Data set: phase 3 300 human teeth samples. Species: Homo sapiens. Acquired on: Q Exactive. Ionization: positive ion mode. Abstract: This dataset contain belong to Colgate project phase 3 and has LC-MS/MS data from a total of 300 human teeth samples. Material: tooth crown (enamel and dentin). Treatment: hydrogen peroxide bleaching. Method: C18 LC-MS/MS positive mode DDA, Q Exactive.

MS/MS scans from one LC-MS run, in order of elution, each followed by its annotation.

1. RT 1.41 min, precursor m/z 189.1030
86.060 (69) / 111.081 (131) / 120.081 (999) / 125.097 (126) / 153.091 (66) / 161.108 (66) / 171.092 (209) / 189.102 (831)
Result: Ion formula C11H13N2O+; adduct and structure open.
Fragment ions: 86.060 C4H8NO+; 111.081 C7H11O+ (C4H2N2 lost); 120.081 C8H10N+ (C3H3NO lost); 161.108 C10H13N2+ (CO lost); 171.092 C11H11N2+ (H2O lost); 189.102 C11H13N2O+ (precursor)

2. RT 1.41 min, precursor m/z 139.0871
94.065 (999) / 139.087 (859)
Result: Ion formula C7H11N2O+; adduct and structure open.
Fragment ions: 94.065 C6H8N+ (CH3NO lost); 139.087 C7H11N2O+ (precursor)

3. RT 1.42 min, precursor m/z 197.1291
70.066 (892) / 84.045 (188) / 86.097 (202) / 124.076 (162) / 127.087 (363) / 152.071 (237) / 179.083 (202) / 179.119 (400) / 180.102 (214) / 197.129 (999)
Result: Ion formula C10H17N2O2+; adduct and structure open.
Fragment ions: 70.066 C4H8N+; 84.045 C4H6NO+; 86.097 C5H12N+; 124.076 C7H10NO+ (C3H7NO lost); 127.087 C6H11N2O+ (C4H6O lost); 152.071 C8H10NO2+ (C2H7N lost); 179.119 C10H15N2O+ (H2O lost); 180.102 C10H14NO2+ (NH3 lost); 197.129 C10H17N2O2+ (precursor)

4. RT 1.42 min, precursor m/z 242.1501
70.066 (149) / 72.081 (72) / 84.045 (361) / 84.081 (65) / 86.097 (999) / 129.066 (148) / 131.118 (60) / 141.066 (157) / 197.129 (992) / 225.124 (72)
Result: Ion C11H20N3O3+, likely [M+H]+ of C11H19N3O3; structure open. Class: Carboxylic acids and derivatives.
Possible structures for C11H19N3O3 [M+H]+ (probability): CC(C)CC1NC(=O)C(CCC(N)=O)NC1=O (50%); CC(C)CC(NC(=O)C1CCC(=O)N1)C(N)=O (14%); something else (36%)
Fragment ions: 70.066 C4H8N+; 72.081 C4H10N+; 84.045 C4H6NO+; 84.081 C5H10N+; 86.097 C5H12N+; 129.066 C5H9N2O2+; 131.118 C6H15N2O+; 141.066 C6H9N2O2+; 197.129 C10H17N2O2+ (CH3NO lost); 225.124 C11H17N2O3+ (NH3 lost)

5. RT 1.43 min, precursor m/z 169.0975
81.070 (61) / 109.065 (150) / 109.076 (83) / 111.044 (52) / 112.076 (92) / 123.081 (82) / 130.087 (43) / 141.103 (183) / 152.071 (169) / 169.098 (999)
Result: Ion formula C8H13N2O2+; adduct and structure open.
Fragment ions: 81.070 C6H9+ (C2H4N2O2 lost); 109.065 C7H9O+ (CH4N2O lost); 109.076 C6H9N2+ (C2H4O2 lost); 111.044 C6H7O2+ (C2H6N2 lost); 112.076 C6H10NO+ (C2H3NO lost); 130.087 C6H12NO2+ (C2HN lost); 141.103 C7H13N2O+ (CO lost); 152.071 C8H10NO2+ (NH3 lost); 169.098 C8H13N2O2+ (precursor)

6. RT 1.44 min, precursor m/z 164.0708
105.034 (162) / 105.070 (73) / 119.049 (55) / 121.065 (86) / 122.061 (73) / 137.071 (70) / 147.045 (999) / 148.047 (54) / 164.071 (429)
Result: Ion formula C9H10NO2+; adduct and structure open.
Fragment ions: 105.034 C7H5O+ (C2H5NO lost); 105.070 C8H9+ (CHNO2 lost); 119.049 C8H7O+ (CH3NO lost); 121.065 C8H9O+ (HNCO lost); 122.061 C7H8NO+ (C2H2O lost); 147.045 C9H7O2+ (NH3 lost); 164.071 C9H10NO2+ (precursor)

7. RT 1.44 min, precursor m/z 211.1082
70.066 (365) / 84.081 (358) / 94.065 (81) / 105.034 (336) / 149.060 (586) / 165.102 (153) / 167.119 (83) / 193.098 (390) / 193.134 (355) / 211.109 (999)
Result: Ion formula C10H15N2O3+; adduct and structure open.
Fragment ions: 70.066 C4H8N+; 84.081 C5H10N+; 94.065 C6H8N+; 105.034 C7H5O+; 149.060 C9H9O2+ (CH6N2O lost); 165.102 C9H13N2O+ (CH2O2 lost); 167.119 C9H15N2O+ (CO2 lost); 193.098 C10H13N2O2+ (H2O lost); 211.109 C10H15N2O3+ (precursor)

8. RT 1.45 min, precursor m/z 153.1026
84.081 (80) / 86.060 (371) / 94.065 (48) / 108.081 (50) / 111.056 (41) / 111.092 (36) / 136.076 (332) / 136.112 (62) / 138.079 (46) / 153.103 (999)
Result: Ion formula C8H13N2O+; adduct and structure open.
Fragment ions: 84.081 C5H10N+ (C3H3NO lost); 86.060 C4H8NO+ (C4H5N lost); 94.065 C6H8N+ (C2H5NO lost); 108.081 C7H10N+ (CH3NO lost); 111.056 C5H7N2O+ (C3H6 lost); 111.092 C6H11N2+ (C2H2O lost); 136.076 C8H10NO+ (NH3 lost); 153.103 C8H13N2O+ (precursor)

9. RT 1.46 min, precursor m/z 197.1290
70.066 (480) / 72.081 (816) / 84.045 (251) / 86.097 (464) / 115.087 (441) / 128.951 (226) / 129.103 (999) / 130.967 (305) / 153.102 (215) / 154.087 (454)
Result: Ion formula probably C10H17N2O2+.
Fragment ions: 70.066 C4H8N+; 72.081 C4H10N+; 84.045 C4H6NO+; 86.097 C5H12N+; 115.087 C5H11N2O+ (C5H6O lost); 129.103 C6H13N2O+ (C4H4O lost); 153.102 C8H13N2O+ (C2H4O lost); 154.087 C8H12NO2+ (C2H5N lost)

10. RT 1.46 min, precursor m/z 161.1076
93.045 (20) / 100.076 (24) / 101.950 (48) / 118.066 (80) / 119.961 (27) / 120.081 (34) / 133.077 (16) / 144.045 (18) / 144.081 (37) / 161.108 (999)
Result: Ion formula C10H13N2+; adduct and structure open.
Fragment ions: 93.045 C5H5N2+ (C5H8 lost); 118.066 C8H8N+ (C2H5N lost); 120.081 C8H10N+ (C2H3N lost); 133.077 C8H9N2+ (C2H4 lost); 144.081 C10H10N+ (NH3 lost); 161.108 C10H13N2+ (precursor)

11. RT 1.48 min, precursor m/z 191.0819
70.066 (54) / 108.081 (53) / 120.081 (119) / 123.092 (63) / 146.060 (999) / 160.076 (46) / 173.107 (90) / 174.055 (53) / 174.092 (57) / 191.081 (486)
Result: Ion formula C10H11N2O2+; adduct and structure open.
Fragment ions: 70.066 C4H8N+; 108.081 C7H10N+ (C3HNO2 lost); 120.081 C8H10N+ (C2HNO2 lost); 146.060 C9H8NO+ (CH3NO lost); 174.055 C10H8NO2+ (NH3 lost); 191.081 C10H11N2O2+ (precursor)

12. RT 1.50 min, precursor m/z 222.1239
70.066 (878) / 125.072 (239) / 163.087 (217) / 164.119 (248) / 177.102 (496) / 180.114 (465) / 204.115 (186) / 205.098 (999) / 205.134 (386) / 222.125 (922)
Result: Ion formula C11H16N3O2+; adduct and structure open.
Fragment ions: 70.066 C4H8N+; 125.072 C6H9N2O+ (C5H7NO lost); 163.087 C9H11N2O+ (C2H5NO lost); 164.119 C9H14N3+ (C2H2O2 lost); 177.102 C10H13N2O+ (CH3NO lost); 180.114 C9H14N3O+ (C2H2O lost); 204.115 C11H14N3O+ (H2O lost); 205.098 C11H13N2O2+ (NH3 lost); 222.125 C11H16N3O2+ (precursor)

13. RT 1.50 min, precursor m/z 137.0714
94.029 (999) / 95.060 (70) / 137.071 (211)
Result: Ion formula C7H9N2O+; adduct and structure open.
Fragment ions: 94.029 C5H4NO+ (C2H5N lost); 95.060 C5H7N2+ (C2H2O lost); 137.071 C7H9N2O+ (precursor)

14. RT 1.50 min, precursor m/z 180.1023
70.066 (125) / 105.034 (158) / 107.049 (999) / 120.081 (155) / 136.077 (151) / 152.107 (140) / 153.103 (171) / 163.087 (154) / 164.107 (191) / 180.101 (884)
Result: Ion formula C10H14NO2+; adduct and structure open.
Fragment ions: 70.066 C4H8N+; 105.034 C7H5O+ (C3H9NO lost); 107.049 C7H7O+ (C3H7NO lost); 120.081 C8H10N+ (C2H4O2 lost); 136.077 C8H10NO+ (C2H4O lost); 152.107 C9H14NO+ (CO lost); 180.101 C10H14NO2+ (precursor)

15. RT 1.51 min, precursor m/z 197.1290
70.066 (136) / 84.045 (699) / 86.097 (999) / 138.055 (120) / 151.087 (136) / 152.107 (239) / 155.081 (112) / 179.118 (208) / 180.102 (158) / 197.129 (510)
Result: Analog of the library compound (C=CC=CC(=O)NCCCCCN); mass difference +13.9793, +O -H2. Ion C10H17N2O2+, neutral C10H16N2O2. The link is tentative.
Fragment ions: 84.045 C4H6NO+; 86.097 C5H12N+; 138.055 C7H8NO2+ (C3H9N lost); 151.087 C8H11N2O+ (C2H6O lost); 152.107 C9H14NO+ (CH3NO lost); 155.081 C7H11N2O2+ (C3H6 lost); 179.118 C10H15N2O+ (H2O lost); 180.102 C10H14NO2+ (NH3 lost); 197.129 C10H17N2O2+ (precursor)

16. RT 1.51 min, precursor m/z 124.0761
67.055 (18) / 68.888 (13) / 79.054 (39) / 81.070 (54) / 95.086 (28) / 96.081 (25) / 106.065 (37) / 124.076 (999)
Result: Ion formula C7H10NO+; adduct and structure open.
Fragment ions: 67.055 C5H7+ (C2H3NO lost); 79.054 C6H7+ (CH3NO lost); 81.070 C6H9+ (HNCO lost); 96.081 C6H10N+ (CO lost); 106.065 C7H8N+ (H2O lost); 124.076 C7H10NO+ (precursor)

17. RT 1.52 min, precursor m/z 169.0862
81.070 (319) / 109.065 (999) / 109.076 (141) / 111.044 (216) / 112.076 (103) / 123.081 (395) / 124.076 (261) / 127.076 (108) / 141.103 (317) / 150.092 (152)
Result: Ion formula C9H13O3+; adduct and structure open. May be an in-source fragment.
Fragment ions: 81.070 C6H9+ (C3H4O3 lost); 109.065 C7H9O+ (C2H4O2 lost); 111.044 C6H7O2+ (C3H6O lost); 123.081 C8H11O+ (CH2O2 lost); 127.076 C7H11O2+ (C2H2O lost)

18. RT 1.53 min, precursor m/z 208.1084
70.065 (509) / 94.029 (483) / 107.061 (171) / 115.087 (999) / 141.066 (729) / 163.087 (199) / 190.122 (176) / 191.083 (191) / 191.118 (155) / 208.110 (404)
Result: Ion C10H14N3O2+, likely [M+H]+ of C10H13N3O2; structure open. Class: Carboxylic acids and derivatives.
Possible structures for C10H13N3O2 [M+H]+ (probability): N-(2-oxopiperidin-3-yl)-1H-pyrrole-2-carboxamide, O=C(NC1CCCNC1=O)c1ccc[nH]1 (35%); 1-(1H-pyrrole-2-carbonyl)pyrrolidine-2-carboxamide, NC(=O)C1CCCN1C(=O)c1ccc[nH]1 (7%); something else (58%)
Fragment ions: 70.065 C4H8N+; 94.029 C5H4NO+; 107.061 C6H7N2+; 115.087 C5H11N2O+ (C5H3NO lost); 141.066 C6H9N2O2+ (C4H5N lost); 163.087 C9H11N2O+ (CH3NO lost); 191.083 C10H11N2O2+ (NH3 lost); 208.110 C10H14N3O2+ (precursor)

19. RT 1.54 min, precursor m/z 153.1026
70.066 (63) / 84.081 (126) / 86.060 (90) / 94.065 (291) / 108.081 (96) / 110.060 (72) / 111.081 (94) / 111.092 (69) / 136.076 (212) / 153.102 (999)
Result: Ion formula C8H13N2O+; adduct and structure open.
Fragment ions: 70.066 C4H8N+ (C4H5NO lost); 84.081 C5H10N+ (C3H3NO lost); 86.060 C4H8NO+ (C4H5N lost); 94.065 C6H8N+ (C2H5NO lost); 108.081 C7H10N+ (CH3NO lost); 110.060 C6H8NO+ (C2H5N lost); 111.081 C7H11O+ (CH2N2 lost); 111.092 C6H11N2+ (C2H2O lost); 136.076 C8H10NO+ (NH3 lost); 153.102 C8H13N2O+ (precursor)

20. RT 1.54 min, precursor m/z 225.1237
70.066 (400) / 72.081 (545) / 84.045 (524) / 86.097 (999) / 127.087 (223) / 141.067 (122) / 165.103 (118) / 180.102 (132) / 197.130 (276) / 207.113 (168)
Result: Ion C11H17N2O3+, likely [M+H]+ of C11H16N2O3; structure open.
Fragment ions: 70.066 C4H8N+; 72.081 C4H10N+; 84.045 C4H6NO+; 86.097 C5H12N+; 127.087 C6H11N2O+ (C5H6O2 lost); 141.067 C6H9N2O2+ (C5H8O lost); 165.103 C9H13N2O+ (C2H4O2 lost); 180.102 C10H14NO2+ (CH3NO lost); 207.113 C11H15N2O2+ (H2O lost)

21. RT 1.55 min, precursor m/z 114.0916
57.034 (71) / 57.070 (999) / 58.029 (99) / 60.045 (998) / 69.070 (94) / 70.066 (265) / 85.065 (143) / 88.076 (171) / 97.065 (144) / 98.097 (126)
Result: Ion formula C6H12NO+; adduct and structure open.
Fragment ions: 57.034 C3H5O+ (C3H7N lost); 57.070 C4H9+ (C2H3NO lost); 58.029 C2H4NO+ (C4H8 lost); 60.045 C2H6NO+ (C4H6 lost); 69.070 C5H9+ (CH3NO lost); 70.066 C4H8N+ (C2H4O lost); 85.065 C5H9O+ (CH3N lost); 88.076 C4H10NO+ (C2H2 lost); 97.065 C6H9O+ (NH3 lost)

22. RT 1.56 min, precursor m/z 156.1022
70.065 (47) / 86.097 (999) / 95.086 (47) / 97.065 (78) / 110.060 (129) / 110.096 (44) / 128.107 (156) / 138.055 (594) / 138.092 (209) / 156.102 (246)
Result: Ion formula C8H14NO2+; adduct and structure open.
Fragment ions: 70.065 C4H8N+ (C4H6O2 lost); 86.097 C5H12N+ (C3H2O2 lost); 95.086 C7H11+ (CH3NO2 lost); 97.065 C6H9O+ (C2H5NO lost); 110.060 C6H8NO+ (C2H6O lost); 110.096 C7H12N+ (CH2O2 lost); 128.107 C7H14NO+ (CO lost); 138.092 C8H12NO+ (H2O lost); 156.102 C8H14NO2+ (precursor)

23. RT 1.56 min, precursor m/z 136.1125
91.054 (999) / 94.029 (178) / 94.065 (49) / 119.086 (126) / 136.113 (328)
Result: Ion formula C9H14N+; adduct and structure open. Class: Benzene and substituted derivatives.
Fragment ions: 91.054 C7H7+ (C2H7N lost); 94.065 C6H8N+ (C3H6 lost); 119.086 C9H11+ (NH3 lost); 136.113 C9H14N+ (precursor)

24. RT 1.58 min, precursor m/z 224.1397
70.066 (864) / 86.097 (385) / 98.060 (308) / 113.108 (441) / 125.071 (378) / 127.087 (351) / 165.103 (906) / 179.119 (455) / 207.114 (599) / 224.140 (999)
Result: Ion formula C11H18N3O2+; adduct and structure open.
Fragment ions: 70.066 C4H8N+; 86.097 C5H12N+; 98.060 C5H8NO+; 113.108 C6H13N2+; 125.071 C6H9N2O+ (C5H9NO lost); 127.087 C6H11N2O+ (C5H7NO lost); 165.103 C9H13N2O+ (C2H5NO lost); 179.119 C10H15N2O+ (CH3NO lost); 207.114 C11H15N2O2+ (NH3 lost); 224.140 C11H18N3O2+ (precursor)

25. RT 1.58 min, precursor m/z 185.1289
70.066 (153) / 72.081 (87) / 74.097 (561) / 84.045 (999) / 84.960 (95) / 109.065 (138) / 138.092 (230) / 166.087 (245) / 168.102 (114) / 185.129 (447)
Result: Ion formula C9H17N2O2+; adduct and structure open.
Fragment ions: 70.066 C4H8N+; 72.081 C4H10N+; 74.097 C4H12N+; 84.045 C4H6NO+; 109.065 C7H9O+ (C2H8N2O lost); 138.092 C8H12NO+ (CH5NO lost); 168.102 C9H14NO2+ (NH3 lost); 185.129 C9H17N2O2+ (precursor)

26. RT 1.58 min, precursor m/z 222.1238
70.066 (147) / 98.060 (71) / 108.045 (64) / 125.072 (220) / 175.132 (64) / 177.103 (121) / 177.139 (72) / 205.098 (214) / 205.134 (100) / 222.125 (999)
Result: Ion C11H16N3O2+, likely [M+H]+ of C11H15N3O2; structure open.
Fragment ions: 70.066 C4H8N+; 98.060 C5H8NO+; 108.045 C6H6NO+; 125.072 C6H9N2O+ (C5H7NO lost); 177.103 C10H13N2O+ (CH3NO lost); 205.098 C11H13N2O2+ (NH3 lost); 222.125 C11H16N3O2+ (precursor)

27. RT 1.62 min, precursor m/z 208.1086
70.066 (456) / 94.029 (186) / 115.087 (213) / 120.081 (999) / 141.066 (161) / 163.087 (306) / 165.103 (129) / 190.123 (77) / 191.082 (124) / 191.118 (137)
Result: Ion formula C10H14N3O2+; adduct and structure open.
Fragment ions: 70.066 C4H8N+; 94.029 C5H4NO+; 115.087 C5H11N2O+ (C5H3NO lost); 120.081 C8H10N+ (C2H4N2O2 lost); 141.066 C6H9N2O2+ (C4H5N lost); 163.087 C9H11N2O+ (CH3NO lost); 165.103 C9H13N2O+ (HNCO lost); 191.082 C10H11N2O2+ (NH3 lost)

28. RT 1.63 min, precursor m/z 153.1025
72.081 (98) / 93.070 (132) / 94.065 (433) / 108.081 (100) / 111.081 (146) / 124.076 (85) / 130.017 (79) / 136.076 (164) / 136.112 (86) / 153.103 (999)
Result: Ion formula C8H13N2O+; adduct and structure open.
Fragment ions: 72.081 C4H10N+ (C4H3NO lost); 93.070 C7H9+ (CH4N2O lost); 94.065 C6H8N+ (C2H5NO lost); 108.081 C7H10N+ (CH3NO lost); 111.081 C7H11O+ (CH2N2 lost); 124.076 C7H10NO+ (CH3N lost); 136.076 C8H10NO+ (NH3 lost); 153.103 C8H13N2O+ (precursor)

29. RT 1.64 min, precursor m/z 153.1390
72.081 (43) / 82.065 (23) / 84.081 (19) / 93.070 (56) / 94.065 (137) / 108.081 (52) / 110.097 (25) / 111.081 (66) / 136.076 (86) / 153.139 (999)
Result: Ion formula C9H17N2+; adduct and structure open.
Fragment ions: 72.081 C4H10N+ (C5H7N lost); 82.065 C5H8N+ (C4H9N lost); 84.081 C5H10N+ (C4H7N lost); 93.070 C7H9+ (C2H8N2 lost); 94.065 C6H8N+ (C3H9N lost); 108.081 C7H10N+ (C2H7N lost); 110.097 C7H12N+ (C2H5N lost); 153.139 C9H17N2+ (precursor)

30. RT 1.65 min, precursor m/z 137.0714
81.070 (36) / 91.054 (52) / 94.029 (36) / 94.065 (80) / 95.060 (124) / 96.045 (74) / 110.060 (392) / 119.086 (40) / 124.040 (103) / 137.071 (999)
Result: Ion formula C7H9N2O+; adduct and structure open.
Fragment ions: 81.070 C6H9+ (CN2O lost); 94.029 C5H4NO+ (C2H5N lost); 94.065 C6H8N+ (HNCO lost); 95.060 C5H7N2+ (C2H2O lost); 96.045 C5H6NO+ (C2H3N lost); 110.060 C6H8NO+ (HCN lost); 137.071 C7H9N2O+ (precursor)
